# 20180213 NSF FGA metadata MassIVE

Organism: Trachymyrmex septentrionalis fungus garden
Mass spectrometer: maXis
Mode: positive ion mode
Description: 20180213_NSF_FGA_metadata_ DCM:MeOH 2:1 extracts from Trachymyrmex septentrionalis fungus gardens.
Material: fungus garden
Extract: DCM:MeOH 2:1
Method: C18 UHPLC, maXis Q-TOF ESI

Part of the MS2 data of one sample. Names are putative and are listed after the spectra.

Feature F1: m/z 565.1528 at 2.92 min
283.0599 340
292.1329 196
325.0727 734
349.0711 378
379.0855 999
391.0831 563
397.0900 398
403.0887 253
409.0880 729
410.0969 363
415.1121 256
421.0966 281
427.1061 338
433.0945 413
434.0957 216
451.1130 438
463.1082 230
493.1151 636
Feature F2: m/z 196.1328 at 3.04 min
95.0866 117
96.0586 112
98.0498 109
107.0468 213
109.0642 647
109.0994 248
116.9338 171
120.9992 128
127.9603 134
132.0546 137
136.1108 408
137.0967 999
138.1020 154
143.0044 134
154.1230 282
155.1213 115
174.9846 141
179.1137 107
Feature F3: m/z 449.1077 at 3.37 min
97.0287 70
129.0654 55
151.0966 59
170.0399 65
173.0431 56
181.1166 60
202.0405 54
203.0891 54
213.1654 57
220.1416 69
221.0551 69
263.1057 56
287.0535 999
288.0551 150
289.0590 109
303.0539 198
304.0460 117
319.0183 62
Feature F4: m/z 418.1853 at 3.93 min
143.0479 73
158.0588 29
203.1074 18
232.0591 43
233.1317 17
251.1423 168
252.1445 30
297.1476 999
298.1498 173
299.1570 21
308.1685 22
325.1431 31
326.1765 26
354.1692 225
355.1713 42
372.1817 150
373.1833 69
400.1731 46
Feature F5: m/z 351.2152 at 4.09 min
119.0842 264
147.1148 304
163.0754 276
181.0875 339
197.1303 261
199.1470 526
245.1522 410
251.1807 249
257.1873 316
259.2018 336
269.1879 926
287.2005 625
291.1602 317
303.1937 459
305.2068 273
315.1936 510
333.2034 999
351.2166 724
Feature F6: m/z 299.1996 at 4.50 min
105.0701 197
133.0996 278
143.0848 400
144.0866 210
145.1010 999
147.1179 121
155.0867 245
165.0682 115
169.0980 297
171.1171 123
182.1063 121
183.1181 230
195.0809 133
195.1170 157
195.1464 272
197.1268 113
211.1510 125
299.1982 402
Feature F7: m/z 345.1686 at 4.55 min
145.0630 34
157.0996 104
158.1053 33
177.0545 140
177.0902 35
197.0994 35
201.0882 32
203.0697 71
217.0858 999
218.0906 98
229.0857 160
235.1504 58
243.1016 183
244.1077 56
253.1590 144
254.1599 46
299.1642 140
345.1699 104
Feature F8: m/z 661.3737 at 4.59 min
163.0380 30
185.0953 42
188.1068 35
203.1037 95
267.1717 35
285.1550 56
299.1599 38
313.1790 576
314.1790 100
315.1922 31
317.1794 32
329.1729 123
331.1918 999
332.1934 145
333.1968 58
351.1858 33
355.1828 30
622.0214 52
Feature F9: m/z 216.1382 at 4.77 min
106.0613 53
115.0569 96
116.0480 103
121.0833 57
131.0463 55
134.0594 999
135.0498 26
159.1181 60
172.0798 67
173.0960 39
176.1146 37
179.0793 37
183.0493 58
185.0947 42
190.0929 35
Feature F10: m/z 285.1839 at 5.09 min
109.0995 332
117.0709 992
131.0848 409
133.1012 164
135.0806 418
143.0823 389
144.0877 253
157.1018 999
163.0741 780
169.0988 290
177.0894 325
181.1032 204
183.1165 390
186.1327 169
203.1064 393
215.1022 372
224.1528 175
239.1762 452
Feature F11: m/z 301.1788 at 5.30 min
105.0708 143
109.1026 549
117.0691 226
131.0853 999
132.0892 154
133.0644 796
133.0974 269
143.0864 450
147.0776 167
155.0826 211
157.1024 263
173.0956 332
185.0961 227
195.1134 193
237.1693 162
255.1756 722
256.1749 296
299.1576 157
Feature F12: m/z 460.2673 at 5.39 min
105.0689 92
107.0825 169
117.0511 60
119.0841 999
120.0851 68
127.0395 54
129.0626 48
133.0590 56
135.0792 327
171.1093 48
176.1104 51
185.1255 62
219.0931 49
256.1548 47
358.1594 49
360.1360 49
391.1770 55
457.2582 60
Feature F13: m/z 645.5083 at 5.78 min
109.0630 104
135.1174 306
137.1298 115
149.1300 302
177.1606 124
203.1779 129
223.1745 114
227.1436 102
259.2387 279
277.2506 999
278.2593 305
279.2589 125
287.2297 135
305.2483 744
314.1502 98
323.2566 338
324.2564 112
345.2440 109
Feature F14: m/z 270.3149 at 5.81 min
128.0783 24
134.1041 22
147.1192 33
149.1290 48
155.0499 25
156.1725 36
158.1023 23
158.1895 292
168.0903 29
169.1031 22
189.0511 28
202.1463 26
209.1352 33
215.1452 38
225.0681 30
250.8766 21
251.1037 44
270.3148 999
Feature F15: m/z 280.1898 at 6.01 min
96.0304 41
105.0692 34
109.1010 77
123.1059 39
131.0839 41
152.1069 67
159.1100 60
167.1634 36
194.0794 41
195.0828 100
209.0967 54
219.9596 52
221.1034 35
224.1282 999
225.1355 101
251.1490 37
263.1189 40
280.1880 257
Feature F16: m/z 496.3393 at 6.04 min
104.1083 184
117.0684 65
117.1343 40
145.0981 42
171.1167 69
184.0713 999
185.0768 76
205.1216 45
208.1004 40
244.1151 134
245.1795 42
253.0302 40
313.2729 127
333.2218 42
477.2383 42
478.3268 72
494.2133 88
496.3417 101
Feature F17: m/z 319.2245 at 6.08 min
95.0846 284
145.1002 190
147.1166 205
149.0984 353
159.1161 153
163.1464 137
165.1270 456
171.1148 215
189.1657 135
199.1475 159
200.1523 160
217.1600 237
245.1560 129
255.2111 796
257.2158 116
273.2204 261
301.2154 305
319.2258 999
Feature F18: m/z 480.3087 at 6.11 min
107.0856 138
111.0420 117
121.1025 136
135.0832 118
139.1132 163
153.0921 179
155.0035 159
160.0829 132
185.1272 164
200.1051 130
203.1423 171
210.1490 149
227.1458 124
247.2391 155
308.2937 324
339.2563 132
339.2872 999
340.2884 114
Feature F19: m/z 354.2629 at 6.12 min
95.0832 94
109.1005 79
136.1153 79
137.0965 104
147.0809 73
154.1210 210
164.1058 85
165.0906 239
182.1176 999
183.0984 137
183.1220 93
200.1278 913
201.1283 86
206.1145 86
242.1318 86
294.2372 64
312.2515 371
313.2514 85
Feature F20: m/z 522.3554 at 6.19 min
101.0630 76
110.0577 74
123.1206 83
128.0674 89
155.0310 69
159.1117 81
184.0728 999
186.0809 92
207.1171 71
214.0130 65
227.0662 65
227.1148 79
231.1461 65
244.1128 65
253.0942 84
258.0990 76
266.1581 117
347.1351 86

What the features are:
F1 (565.1528): [M+H]+ of C26H28O14: Schaftoside, O=c1cc(-c2ccc(O)cc2)oc2c(C3OCC(O)C(O)C3O)c(O)c(C3OC(CO)C(O)C(O)C3O)c(O)c12, or an isomer much like it.
Fragment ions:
  283.0599 C16H11O5+
  325.0727 C18H13O6+
  379.0855 C14H19O12+
  391.0831 C15H19O12+
  397.0900 C21H17O8+
  403.0887 C16H19O12+
  421.0966 C16H21O13+
  427.1061 C15H23O14+
  463.1082 C18H23O14+
  493.1151 C26H21O10+ (loss of H8O4)
Ranked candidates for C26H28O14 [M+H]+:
  Schaftoside, O=c1cc(-c2ccc(O)cc2)oc2c(C3OCC(O)C(O)C3O)c(O)c(C3OC(CO)C(O)C(O)C3O)c(O)c12 (45%)
  Isoschaftoside, O=c1cc(-c2ccc(O)cc2)oc2c(C3OC(CO)C(O)C(O)C3O)c(O)c(C3OCC(O)C(O)C3O)c(O)c12 (19%)
  Apigenin 6-C-glucoside 8-C-arabinoside, O=c1cc(-c2ccc(O)cc2)oc2c(C3OC(CO)C(O)C3O)c(O)c(C3OC(CO)C(O)C(O)C3O)c(O)c12 (10%)
  O=c1c(C2OCC(O)C(O)C2O)c(-c2ccc(O)cc2)oc2cc(O)c(C3OC(CO)C(O)C(O)C3O)c(O)c12 (8%)
  O=c1c(C2OCC(O)C(O)C2O)c(-c2ccc(O)cc2)oc2c(C3OC(CO)C(O)C(O)C3O)c(O)cc(O)c12 (5%)
  other (13%)
F2 (196.1328): Composition C11H18NO2+; not identified further.
Fragment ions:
  95.0866 C7H11+
  109.0642 C7H9O+ (loss of C4H9NO)
  136.1108 C9H14N+ (loss of C2H4O2)
  137.0967 C9H13O+ (loss of C2H5NO)
  154.1230 C9H16NO+ (loss of C2H2O)
F3 (449.1077): Composition C21H21O11+; not identified further. Class: Flavonoids.
Fragment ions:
  97.0287 C5H5O2+
  173.0431 C7H9O5+
  263.1057 C18H15O2+
  287.0535 C15H11O6+
F4 (418.1853): C22H28NO7+; most likely C22H27NO7 as [M+H]+. No structure assigned.
Fragment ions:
  143.0479 C10H7O+
  232.0591 C12H10NO4+
  251.1423 C18H19O+
  297.1476 C19H21O3+
  354.1692 C21H24NO4+ (loss of CH2O2 + H2O)
  372.1817 C21H26NO5+ (loss of CH2O2)
  400.1731 C22H26NO6+ (loss of H2O)
F5 (351.2152): Composition C20H31O5+; not identified further.
Fragment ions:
  119.0842 C9H11+
  163.0754 C10H11O2+
  199.1470 C15H19+
  245.1522 C16H21O2+
  251.1807 C19H23+
  257.1873 C18H25O+ (loss of C2H6O4)
  269.1879 C19H25O+ (loss of CH6O4)
  287.2005 C19H27O2+ (loss of CH2O2 + H2O)
  291.1602 C17H23O4+ (loss of C3H8O)
  303.1937 C19H27O3+ (loss of CH4O2)
  315.1936 C20H27O3+ (loss of 2 H2O)
  333.2034 C20H29O4+ (loss of H2O)
  351.2166 C20H31O5+ (precursor)
F6 (299.1996): Composition C20H27O2+; not identified further.
Fragment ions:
  105.0701 C8H9+
  133.0996 C10H13+
  143.0848 C11H11+
  145.1010 C11H13+
  171.1171 C13H15+
  195.1170 C15H15+
  299.1982 C20H27O2+ (precursor)
F7 (345.1686): C20H25O5+; most likely C20H24O5 as [M+H]+. No structure assigned.
Fragment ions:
  157.0996 C12H13+
  177.0545 C10H9O3+
  203.0697 C12H11O3+
  217.0858 C13H13O3+
  229.0857 C14H13O3+
  243.1016 C15H15O3+
  253.1590 C18H21O+ (loss of C2H4O4)
  299.1642 C19H23O3+ (loss of CH2O2)
  345.1699 C20H25O5+ (precursor)
Ranked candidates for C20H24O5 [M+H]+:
  CC(C(=O)O)c1ccc2c(c1)C(=O)CC1C(C)(C(=O)O)CCCC21C (in silico) (19%)
  CC1(C(=O)O)CCCC2(C)C3=C(CCC12)C(=O)C1=C(CC3)C(=O)OC1 (5%)
  other (76%)
F8 (661.3737): Composition C40H53O8+; not identified further.
Fragment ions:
  185.0953 C13H13O+
  285.1550 C11H25O8+
  313.1790 C20H25O3+
  329.1729 C20H25O4+
  331.1918 C20H27O4+
F9 (216.1382): C14H18NO+; most likely C14H17NO as [M+H]+. No structure assigned.
Fragment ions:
  116.0480 C8H6N+
  134.0594 C8H8NO+ (loss of C6H10)
  185.0947 C13H13O+ (loss of CH5N)
F10 (285.1839): Composition C19H25O2+; not identified further.
Fragment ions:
  117.0709 C9H9+
  131.0848 C10H11+
  133.1012 C10H13+
  135.0806 C9H11O+
  157.1018 C12H13+
  163.0741 C10H11O2+
  177.0894 C11H13O2+
  183.1165 C14H15+
  203.1064 C13H15O2+ (loss of C6H10)
F11 (301.1788): Composition C19H25O3+; not identified further.
Fragment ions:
  105.0708 C8H9+
  117.0691 C9H9+
  131.0853 C10H11+
  133.0644 C9H9O+
  143.0864 C11H11+
  173.0956 C12H13O+
  185.0961 C13H13O+
  255.1756 C18H23O+ (loss of CH2O2)
Ranked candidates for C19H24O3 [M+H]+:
  Angustanoic acid G, CC(=O)c1ccc2c(c1)CCC1C(C)(C(=O)O)CCCC21C (13%)
  other (87%)
F12 (460.2673): Composition C26H38NO6+; not identified further.
Fragment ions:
  105.0689 C8H9+
  119.0841 C9H11+
  127.0395 C6H7O3+
  135.0792 C9H11O+
  256.1548 C13H22NO4+
F13 (645.5083): Composition C40H69O6+; not identified further.
Fragment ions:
  135.1174 C10H15+
  203.1779 C15H23+
  227.1436 C16H19O+
  277.2506 C19H33O+
  305.2483 C20H33O2+
  323.2566 C20H35O3+
  345.2440 C22H33O3+
F14 (270.3149): Composition C18H40N+; not identified further. Class: Organonitrogen compounds.
Fragment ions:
  158.1895 C10H24N+
  270.3148 C18H40N+ (precursor)
F15 (280.1898): C16H26NO3+; most likely C16H25NO3 as [M+H]+. No structure assigned.
Fragment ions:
  109.1010 C8H13+
  131.0839 C10H11+
  152.1069 C9H14NO+
  194.0794 C10H12NO3+ (loss of C6H14)
  224.1282 C12H18NO3+ (loss of C4H8)
  280.1880 C16H26NO3+ (precursor)
F16 (496.3393): Composition C24H51NO7P+; not identified further.
Fragment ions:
  117.0684 C9H9+
  171.1167 C13H15+
  205.1216 C13H17O2+
  313.2729 C19H37O3+
  478.3268 C24H49NO6P+ (loss of H2O)
  496.3417 C24H51NO7P+ (precursor)
F17 (319.2245): Composition C20H31O3+; not identified further.
Fragment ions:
  95.0846 C7H11+
  145.1002 C11H13+
  147.1166 C11H15+
  159.1161 C12H15+
  163.1464 C12H19+
  165.1270 C11H17O+
  199.1475 C15H19+
  217.1600 C15H21O+
  255.2111 C19H27+ (loss of CH2O2 + H2O)
  273.2204 C19H29O+ (loss of CH2O2)
  301.2154 C20H29O2+ (loss of H2O)
  319.2258 C20H31O3+ (precursor)
Ranked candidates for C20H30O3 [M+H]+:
  Steviol, C=C1CC23CCC4C(C)(C(=O)O)CCCC4(C)C2CCC1(O)C3 (30%)
  Isosteviol, CC12CCC3C(CCC4C(C)(C(=O)O)CCCC34C)(CC1=O)C2 (22%)
  (Ent-7alpha)-7-Hydroxy-8(14),15-pimaradien-19-oic acid, C=CC1(C)C=C2C(O)CC3C(C)(C(=O)O)CCCC3(C)C2CC1 (10%)
  CC12CCC3C(CCC4C(C)(C(=O)O)CCCC43C)(C1)C(=O)C2 (8%)
  7alpha-Hydroxykaur-16-en-19-oic acid, C=C1CC23CC1CCC2C1(C)CCCC(C)(C(=O)O)C1CC3O (4%)
  other (26%)
F18 (480.3087): [M+H]+ of LPE 18:1, C23H46NO7P (rule-based lipid annotation).
Fragment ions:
  107.0856 C8H11+
  203.1423 C14H19O+
  210.1490 C12H20NO2+
  308.2937 C20H38NO+
  339.2872 C21H39O3+
F19 (354.2629): Composition C20H36NO4+; not identified further.
Fragment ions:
  109.1005 C8H13+
  137.0965 C9H13O+
  147.0809 C10H11O+
  154.1210 C9H16NO+
  164.1058 C10H14NO+
  165.0906 C10H13O2+
  182.1176 C10H16NO2+
  200.1278 C10H18NO3+
  312.2515 C18H34NO3+ (loss of C2H2O)
F20 (522.3554): [M+H]+ of LPC 18:1, C26H52NO7P (rule-based lipid annotation).
Fragment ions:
  184.0728 C5H15NO4P+
  207.1171 C16H15+
  227.0662 C7H16O6P+
